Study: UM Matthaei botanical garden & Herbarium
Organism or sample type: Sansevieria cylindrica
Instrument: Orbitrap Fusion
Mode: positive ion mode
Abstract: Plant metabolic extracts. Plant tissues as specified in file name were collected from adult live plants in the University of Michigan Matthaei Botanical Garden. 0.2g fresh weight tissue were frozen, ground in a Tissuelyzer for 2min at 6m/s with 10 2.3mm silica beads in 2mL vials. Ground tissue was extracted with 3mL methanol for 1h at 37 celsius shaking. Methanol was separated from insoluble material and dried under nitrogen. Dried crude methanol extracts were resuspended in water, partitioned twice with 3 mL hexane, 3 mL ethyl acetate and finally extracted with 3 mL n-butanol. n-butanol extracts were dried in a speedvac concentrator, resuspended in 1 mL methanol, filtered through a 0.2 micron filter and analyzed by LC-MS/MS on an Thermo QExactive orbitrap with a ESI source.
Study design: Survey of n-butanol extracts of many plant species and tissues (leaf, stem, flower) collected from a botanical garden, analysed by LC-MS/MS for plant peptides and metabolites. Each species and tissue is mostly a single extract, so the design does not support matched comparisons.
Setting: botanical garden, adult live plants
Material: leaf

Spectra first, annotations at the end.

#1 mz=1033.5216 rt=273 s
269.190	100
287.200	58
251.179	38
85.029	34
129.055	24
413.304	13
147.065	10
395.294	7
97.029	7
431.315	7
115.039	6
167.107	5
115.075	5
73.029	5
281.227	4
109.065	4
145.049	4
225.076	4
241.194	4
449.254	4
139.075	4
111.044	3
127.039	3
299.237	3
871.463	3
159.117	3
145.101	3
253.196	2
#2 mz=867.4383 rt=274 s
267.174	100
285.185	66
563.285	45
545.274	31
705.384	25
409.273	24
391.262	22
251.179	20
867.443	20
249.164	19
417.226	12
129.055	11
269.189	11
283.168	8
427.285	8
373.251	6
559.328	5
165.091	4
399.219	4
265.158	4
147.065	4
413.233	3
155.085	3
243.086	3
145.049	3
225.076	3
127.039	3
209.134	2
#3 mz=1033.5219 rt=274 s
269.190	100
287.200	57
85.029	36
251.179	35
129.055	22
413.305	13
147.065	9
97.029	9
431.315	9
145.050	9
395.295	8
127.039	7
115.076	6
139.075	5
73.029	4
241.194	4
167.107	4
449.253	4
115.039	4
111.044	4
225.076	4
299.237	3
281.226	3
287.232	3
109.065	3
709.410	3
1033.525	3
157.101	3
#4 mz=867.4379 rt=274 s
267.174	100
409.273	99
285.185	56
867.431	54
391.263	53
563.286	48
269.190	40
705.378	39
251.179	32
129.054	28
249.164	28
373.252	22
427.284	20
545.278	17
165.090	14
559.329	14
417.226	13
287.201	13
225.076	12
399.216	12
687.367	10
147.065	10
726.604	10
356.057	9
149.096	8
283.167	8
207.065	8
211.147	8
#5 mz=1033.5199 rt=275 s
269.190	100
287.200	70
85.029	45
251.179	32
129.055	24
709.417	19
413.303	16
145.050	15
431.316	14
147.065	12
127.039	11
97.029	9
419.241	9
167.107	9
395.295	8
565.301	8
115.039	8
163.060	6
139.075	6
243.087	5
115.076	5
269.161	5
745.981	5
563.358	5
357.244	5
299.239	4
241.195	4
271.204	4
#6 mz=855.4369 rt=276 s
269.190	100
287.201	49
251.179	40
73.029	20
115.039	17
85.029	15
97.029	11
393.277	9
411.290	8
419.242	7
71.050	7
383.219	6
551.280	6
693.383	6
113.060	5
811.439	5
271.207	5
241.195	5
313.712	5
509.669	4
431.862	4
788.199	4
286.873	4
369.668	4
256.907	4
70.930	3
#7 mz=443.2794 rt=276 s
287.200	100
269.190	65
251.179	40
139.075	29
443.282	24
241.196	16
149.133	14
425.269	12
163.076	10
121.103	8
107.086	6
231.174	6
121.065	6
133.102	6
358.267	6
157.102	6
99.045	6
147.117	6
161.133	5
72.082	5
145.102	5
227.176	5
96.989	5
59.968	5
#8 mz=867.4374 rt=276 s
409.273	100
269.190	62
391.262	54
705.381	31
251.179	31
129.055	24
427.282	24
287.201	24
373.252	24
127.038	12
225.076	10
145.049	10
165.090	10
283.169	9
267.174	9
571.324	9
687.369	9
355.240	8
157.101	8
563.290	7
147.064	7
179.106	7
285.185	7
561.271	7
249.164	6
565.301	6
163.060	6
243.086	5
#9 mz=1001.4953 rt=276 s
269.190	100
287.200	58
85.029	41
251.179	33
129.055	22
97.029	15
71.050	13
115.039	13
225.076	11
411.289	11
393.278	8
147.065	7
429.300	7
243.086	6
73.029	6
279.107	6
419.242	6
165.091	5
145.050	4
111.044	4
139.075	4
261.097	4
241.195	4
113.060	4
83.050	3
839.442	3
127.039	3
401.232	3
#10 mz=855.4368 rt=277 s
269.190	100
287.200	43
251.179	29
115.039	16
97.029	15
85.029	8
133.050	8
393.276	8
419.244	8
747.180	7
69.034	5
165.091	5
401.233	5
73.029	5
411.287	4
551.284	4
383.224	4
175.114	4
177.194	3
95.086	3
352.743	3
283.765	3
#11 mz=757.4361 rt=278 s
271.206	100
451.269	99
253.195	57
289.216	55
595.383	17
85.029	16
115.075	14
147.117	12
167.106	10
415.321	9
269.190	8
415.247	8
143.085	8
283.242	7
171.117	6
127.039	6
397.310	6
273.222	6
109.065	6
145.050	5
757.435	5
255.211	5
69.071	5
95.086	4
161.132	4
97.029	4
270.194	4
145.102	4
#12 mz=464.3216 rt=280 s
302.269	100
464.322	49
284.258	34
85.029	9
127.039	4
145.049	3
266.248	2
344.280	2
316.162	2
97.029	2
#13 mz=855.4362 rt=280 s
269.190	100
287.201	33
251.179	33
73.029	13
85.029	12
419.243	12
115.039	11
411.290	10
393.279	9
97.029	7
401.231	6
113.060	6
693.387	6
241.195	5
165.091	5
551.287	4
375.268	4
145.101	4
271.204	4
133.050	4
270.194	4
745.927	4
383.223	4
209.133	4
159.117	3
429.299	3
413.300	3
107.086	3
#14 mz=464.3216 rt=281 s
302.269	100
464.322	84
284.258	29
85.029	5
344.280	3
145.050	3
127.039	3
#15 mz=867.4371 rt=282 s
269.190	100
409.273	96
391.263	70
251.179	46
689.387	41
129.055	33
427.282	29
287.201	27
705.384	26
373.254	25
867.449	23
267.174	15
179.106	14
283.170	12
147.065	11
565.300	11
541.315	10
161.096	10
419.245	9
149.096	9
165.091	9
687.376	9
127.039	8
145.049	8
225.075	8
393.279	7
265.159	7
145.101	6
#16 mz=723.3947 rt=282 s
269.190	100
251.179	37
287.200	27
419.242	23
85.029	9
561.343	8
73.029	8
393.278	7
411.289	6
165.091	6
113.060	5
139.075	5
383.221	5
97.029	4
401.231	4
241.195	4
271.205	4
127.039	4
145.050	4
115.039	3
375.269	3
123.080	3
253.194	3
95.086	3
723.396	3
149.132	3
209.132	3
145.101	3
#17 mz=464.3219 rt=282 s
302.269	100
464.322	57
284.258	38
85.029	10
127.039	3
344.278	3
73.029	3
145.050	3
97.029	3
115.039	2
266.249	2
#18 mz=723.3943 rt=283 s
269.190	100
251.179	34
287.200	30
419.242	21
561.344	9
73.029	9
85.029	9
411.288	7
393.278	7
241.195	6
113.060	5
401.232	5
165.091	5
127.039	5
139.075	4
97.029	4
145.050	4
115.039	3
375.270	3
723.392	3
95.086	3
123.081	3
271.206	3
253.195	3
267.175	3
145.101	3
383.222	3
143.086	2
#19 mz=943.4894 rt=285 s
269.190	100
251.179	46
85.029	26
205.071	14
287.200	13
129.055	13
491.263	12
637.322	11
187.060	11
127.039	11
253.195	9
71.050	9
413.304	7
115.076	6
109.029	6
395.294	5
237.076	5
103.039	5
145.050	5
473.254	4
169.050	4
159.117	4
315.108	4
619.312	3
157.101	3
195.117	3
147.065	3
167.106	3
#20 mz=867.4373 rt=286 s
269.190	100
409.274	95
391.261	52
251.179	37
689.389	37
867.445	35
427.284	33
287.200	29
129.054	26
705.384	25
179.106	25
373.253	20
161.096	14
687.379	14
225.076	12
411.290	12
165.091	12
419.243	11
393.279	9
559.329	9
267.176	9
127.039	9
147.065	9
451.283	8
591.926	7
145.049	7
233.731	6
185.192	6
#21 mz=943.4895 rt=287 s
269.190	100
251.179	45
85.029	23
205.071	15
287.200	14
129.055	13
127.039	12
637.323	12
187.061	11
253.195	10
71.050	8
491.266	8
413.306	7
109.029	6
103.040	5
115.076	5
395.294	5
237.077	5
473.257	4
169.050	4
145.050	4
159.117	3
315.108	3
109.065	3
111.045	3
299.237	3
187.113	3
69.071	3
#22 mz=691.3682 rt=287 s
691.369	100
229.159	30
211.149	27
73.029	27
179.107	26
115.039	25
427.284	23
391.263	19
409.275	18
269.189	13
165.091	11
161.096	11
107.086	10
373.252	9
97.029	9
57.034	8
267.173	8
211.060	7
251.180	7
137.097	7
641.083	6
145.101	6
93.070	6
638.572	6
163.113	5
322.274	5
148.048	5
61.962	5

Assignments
1 (1033.5216): Ion formula C50H81O22+; adduct and structure open. Class: Steroids and steroid derivatives.
Peaks:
73.029 C3H5O2+
85.029 C4H5O2+
97.029 C5H5O2+
109.065 C7H9O+
115.039 C5H7O3+
115.075 C6H11O2+
129.055 C6H9O3+
145.049 C6H9O4+
147.065 C6H11O4+
167.107 C10H15O2+
225.076 C11H13O5+
241.194 C18H25+
251.179 C19H23+
269.190 C19H25O+
281.227 C21H29+
287.200 C19H27O2+
395.294 C27H39O2+
413.304 C27H41O3+
431.315 C27H43O4+
2 (867.4383): Ion formula C44H67O17+; adduct and structure open. Class: Steroids and steroid derivatives.
Peaks:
129.055 C6H9O3+
165.091 C10H13O2+
249.164 C19H21+
251.179 C19H23+
267.174 C19H23O+
269.189 C19H25O+
283.168 C19H23O2+
285.185 C19H25O2+
373.251 C27H33O+
391.262 C27H35O2+
399.219 C24H31O5+
409.273 C27H37O3+
417.226 C24H33O6+
427.285 C27H39O4+
545.274 C30H41O9+
559.328 C32H47O8+
563.285 C30H43O10+
705.384 C38H57O12+
867.443 C44H67O17+ (precursor)
3 (1033.5219): Ion formula C50H81O22+; adduct and structure open. Class: Steroids and steroid derivatives.
Peaks:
73.029 C3H5O2+
85.029 C4H5O2+
97.029 C5H5O2+
111.044 C6H7O2+
115.039 C5H7O3+
115.076 C6H11O2+
127.039 C6H7O3+
129.055 C6H9O3+
139.075 C8H11O2+
145.050 C6H9O4+
147.065 C6H11O4+
167.107 C10H15O2+
241.194 C18H25+
251.179 C19H23+
269.190 C19H25O+
287.200 C19H27O2+
395.295 C27H39O2+
413.305 C27H41O3+
431.315 C27H43O4+
449.253 C25H37O7+
1033.525 C50H81O22+ (precursor)
4 (867.4379): Unknown.
5 (1033.5199): Ion formula C50H81O22+; adduct and structure open. Class: Steroids and steroid derivatives.
Peaks:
85.029 C4H5O2+
97.029 C5H5O2+
115.039 C5H7O3+
115.076 C6H11O2+
127.039 C6H7O3+
129.055 C6H9O3+
139.075 C8H11O2+
145.050 C6H9O4+
147.065 C6H11O4+
163.060 C6H11O5+
167.107 C10H15O2+
241.195 C18H25+
243.087 C11H15O6+
251.179 C19H23+
269.161 C11H25O7+
269.190 C19H25O+
287.200 C19H27O2+
357.244 C23H33O3+
395.295 C27H39O2+
413.303 C27H41O3+
431.316 C27H43O4+
709.417 C38H61O12+
6 (855.4369): Ion formula C43H67O17+; adduct and structure open. Class: Steroids and steroid derivatives.
Peaks:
71.050 C4H7O+
73.029 C3H5O2+
85.029 C4H5O2+
97.029 C5H5O2+
113.060 C6H9O2+
115.039 C5H7O3+
241.195 C18H25+
251.179 C19H23+
269.190 C19H25O+
271.207 C19H27O+
287.201 C19H27O2+
393.277 C27H37O2+
411.290 C27H39O3+
419.242 C24H35O6+
693.383 C37H57O12+
7 (443.2794): Ion formula C27H39O5+; adduct and structure open.
Peaks:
99.045 C5H7O2+
107.086 C8H11+
121.065 C8H9O+
133.102 C10H13+
139.075 C8H11O2+
145.102 C11H13+
147.117 C11H15+
149.133 C11H17+
157.102 C12H13+
161.133 C12H17+
163.076 C10H11O2+
231.174 C16H23O+
241.196 C18H25+
251.179 C19H23+
269.190 C19H25O+
287.200 C19H27O2+
425.269 C27H37O4+ (H2O lost)
443.282 C27H39O5+ (precursor)
8 (867.4374): Ion formula C44H67O17+; adduct and structure open. Class: Steroids and steroid derivatives.
Peaks:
127.038 C6H7O3+
129.055 C6H9O3+
145.049 C6H9O4+
157.101 C12H13+
163.060 C6H11O5+
165.090 C10H13O2+
179.106 C11H15O2+
225.076 C11H13O5+
243.086 C11H15O6+
249.164 C19H21+
251.179 C19H23+
267.174 C19H23O+
269.190 C19H25O+
283.169 C19H23O2+
285.185 C19H25O2+
287.201 C19H27O2+
373.252 C27H33O+
391.262 C27H35O2+
409.273 C27H37O3+
427.282 C27H39O4+
561.271 C30H41O10+
563.290 C23H47O15+
565.301 C30H45O10+
571.324 C33H47O8+
705.381 C38H57O12+
9 (1001.4953): Ion formula C49H77O21+; adduct and structure open. Class: Steroids and steroid derivatives.
Peaks:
71.050 C4H7O+
73.029 C3H5O2+
85.029 C4H5O2+
97.029 C5H5O2+
111.044 C6H7O2+
115.039 C5H7O3+
129.055 C6H9O3+
139.075 C8H11O2+
145.050 C6H9O4+
147.065 C6H11O4+
165.091 C10H13O2+
225.076 C11H13O5+
241.195 C18H25+
243.086 C11H15O6+
251.179 C19H23+
261.097 C11H17O7+
269.190 C19H25O+
279.107 C11H19O8+
287.200 C19H27O2+
393.278 C27H37O2+
411.289 C27H39O3+
419.242 C24H35O6+
429.300 C27H41O4+
10 (855.4368): Ion formula C43H67O17+; adduct and structure open. Class: Steroids and steroid derivatives.
Peaks:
69.034 C4H5O+
73.029 C3H5O2+
85.029 C4H5O2+
97.029 C5H5O2+
115.039 C5H7O3+
133.050 C5H9O4+
165.091 C10H13O2+
251.179 C19H23+
269.190 C19H25O+
287.200 C19H27O2+
383.224 C24H31O4+
401.233 C24H33O5+
419.244 C24H35O6+
551.284 C29H43O10+
11 (757.4361): Ion C39H65O14+, likely [M+H]+ of C39H64O14; structure open.
Peaks:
69.071 C5H9+
85.029 C4H5O2+
95.086 C7H11+
97.029 C5H5O2+
109.065 C7H9O+
115.075 C6H11O2+
127.039 C6H7O3+
143.085 C11H11+
145.050 C6H9O4+
145.102 C11H13+
147.117 C11H15+
161.132 C12H17+
167.106 C10H15O2+
171.117 C13H15+
253.195 C19H25+
255.211 C19H27+
269.190 C19H25O+
271.206 C19H27O+
273.222 C19H29O+
283.242 C21H31+
289.216 C19H29O2+
397.310 C27H41O2+
415.247 C25H35O5+
415.321 C27H43O3+
451.269 C25H39O7+
595.383 C33H55O9+
757.435 C39H65O14+ (precursor)
12 (464.3216): Ion formula C23H46NO8+; adduct and structure open.
Peaks:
85.029 C4H5O2+
284.258 C17H34NO2+
302.269 C17H36NO3+
464.322 C23H46NO8+ (precursor)
13 (855.4362): Ion formula C43H67O17+; adduct and structure open. Class: Steroids and steroid derivatives.
Peaks:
73.029 C3H5O2+
85.029 C4H5O2+
97.029 C5H5O2+
113.060 C6H9O2+
115.039 C5H7O3+
145.101 C11H13+
165.091 C10H13O2+
241.195 C18H25+
251.179 C19H23+
269.190 C19H25O+
287.201 C19H27O2+
375.268 C27H35O+
393.279 C27H37O2+
401.231 C24H33O5+
411.290 C27H39O3+
419.243 C24H35O6+
551.287 C29H43O10+
693.387 C37H57O12+
14 (464.3216): Ion C23H46NO8+, likely [M+H]+ of C23H45NO8; structure open.
Peaks:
85.029 C4H5O2+
284.258 C17H34NO2+
302.269 C17H36NO3+
464.322 C23H46NO8+ (precursor)
15 (867.4371): Ion formula C44H67O17+; adduct and structure open. Class: Steroids and steroid derivatives.
Peaks:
127.039 C6H7O3+
129.055 C6H9O3+
145.049 C6H9O4+
145.101 C11H13+
147.065 C6H11O4+
149.096 C10H13O+
161.096 C11H13O+
165.091 C10H13O2+
179.106 C11H15O2+
225.075 C11H13O5+
251.179 C19H23+
265.159 C19H21O+
267.174 C19H23O+
269.190 C19H25O+
283.170 C19H23O2+
287.201 C19H27O2+
373.254 C27H33O+
391.263 C27H35O2+
393.279 C27H37O2+
409.273 C27H37O3+
419.245 C24H35O6+
541.315 C32H45O7+
565.300 C30H45O10+
687.376 C38H55O11+
689.387 C38H57O11+
705.384 C38H57O12+
16 (723.3947): Ion C38H59O13+, likely [M+H]+ of C38H58O13; structure open. Class: Steroids and steroid derivatives.
Peaks:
73.029 C3H5O2+
85.029 C4H5O2+
97.029 C5H5O2+
113.060 C6H9O2+
139.075 C8H11O2+
165.091 C10H13O2+
251.179 C19H23+
269.190 C19H25O+
287.200 C19H27O2+
383.221 C24H31O4+
393.278 C27H37O2+
401.231 C24H33O5+
411.289 C27H39O3+
419.242 C24H35O6+
561.343 C32H49O8+
723.396 C38H59O13+ (precursor)
17 (464.3219): Ion formula C23H46NO8+; adduct and structure open.
Peaks:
85.029 C4H5O2+
284.258 C17H34NO2+
302.269 C17H36NO3+
464.322 C23H46NO8+ (precursor)
18 (723.3943): Ion C38H59O13+, likely [M+H]+ of C38H58O13; structure open.
Peaks:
73.029 C3H5O2+
85.029 C4H5O2+
113.060 C6H9O2+
127.039 C6H7O3+
139.075 C8H11O2+
165.091 C10H13O2+
241.195 C18H25+
251.179 C19H23+
269.190 C19H25O+
287.200 C19H27O2+
393.278 C27H37O2+
401.232 C24H33O5+
411.288 C27H39O3+
419.242 C24H35O6+
561.344 C32H49O8+
723.392 C38H59O13+ (precursor)
19 (943.4894): Ion C47H75O19+, likely [M+H]+ of C47H74O19; structure open. Class: Steroids and steroid derivatives.
Peaks:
71.050 C4H7O+
85.029 C4H5O2+
103.039 C4H7O3+
109.029 C6H5O2+
115.076 C6H11O2+
127.039 C6H7O3+
129.055 C6H9O3+
145.050 C6H9O4+
169.050 C8H9O4+
187.060 C8H11O5+
205.071 C8H13O6+
237.076 C12H13O5+
251.179 C19H23+
253.195 C19H25+
269.190 C19H25O+
287.200 C19H27O2+
395.294 C27H39O2+
413.304 C27H41O3+
473.254 C27H37O7+
491.263 C27H39O8+
637.322 C33H49O12+
20 (867.4373): Ion formula C44H67O17+; adduct and structure open. Class: Steroids and steroid derivatives.
Peaks:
127.039 C6H7O3+
129.054 C6H9O3+
145.049 C6H9O4+
147.065 C6H11O4+
161.096 C11H13O+
165.091 C10H13O2+
179.106 C11H15O2+
225.076 C11H13O5+
251.179 C19H23+
267.176 C19H23O+
269.190 C19H25O+
287.200 C19H27O2+
373.253 C27H33O+
393.279 C27H37O2+
409.274 C27H37O3+
411.290 C27H39O3+
419.243 C24H35O6+
427.284 C27H39O4+
451.283 C29H39O4+
559.329 C32H47O8+
687.379 C31H59O16+
689.389 C38H57O11+
705.384 C38H57O12+
867.445 C44H67O17+ (precursor)
21 (943.4895): Ion C47H75O19+, likely [M+H]+ of C47H74O19; structure open. Class: Steroids and steroid derivatives.
Peaks:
71.050 C4H7O+
85.029 C4H5O2+
103.040 C4H7O3+
109.029 C6H5O2+
115.076 C6H11O2+
127.039 C6H7O3+
129.055 C6H9O3+
169.050 C8H9O4+
187.061 C8H11O5+
205.071 C8H13O6+
237.077 C12H13O5+
251.179 C19H23+
253.195 C19H25+
269.190 C19H25O+
287.200 C19H27O2+
395.294 C27H39O2+
413.306 C27H41O3+
473.257 C20H41O12+
491.266 C27H39O8+
637.323 C33H49O12+
22 (691.3682): Ion formula C37H55O12+; adduct and structure open. Class: Steroids and steroid derivatives.
Peaks:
57.034 C3H5O+
73.029 C3H5O2+
93.070 C7H9+
97.029 C5H5O2+
107.086 C8H11+
115.039 C5H7O3+
137.097 C9H13O+
145.101 C11H13+
161.096 C11H13O+
165.091 C10H13O2+
179.107 C11H15O2+
211.060 C10H11O5+
211.149 C16H19+
229.159 C16H21O+
251.180 C19H23+
269.189 C19H25O+
373.252 C27H33O+
391.263 C27H35O2+
409.275 C27H37O3+
427.284 C27H39O4+
691.369 C37H55O12+ (precursor)
